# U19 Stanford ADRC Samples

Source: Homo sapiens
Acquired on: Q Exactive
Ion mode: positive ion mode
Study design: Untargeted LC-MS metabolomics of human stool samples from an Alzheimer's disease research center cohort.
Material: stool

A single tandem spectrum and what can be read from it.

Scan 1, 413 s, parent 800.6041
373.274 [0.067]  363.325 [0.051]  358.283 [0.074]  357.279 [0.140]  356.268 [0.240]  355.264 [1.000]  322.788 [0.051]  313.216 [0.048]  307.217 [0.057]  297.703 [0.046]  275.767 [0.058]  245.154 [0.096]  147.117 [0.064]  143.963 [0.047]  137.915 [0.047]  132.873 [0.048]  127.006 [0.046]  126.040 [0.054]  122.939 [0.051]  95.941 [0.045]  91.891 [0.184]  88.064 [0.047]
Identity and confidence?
Not annotated.
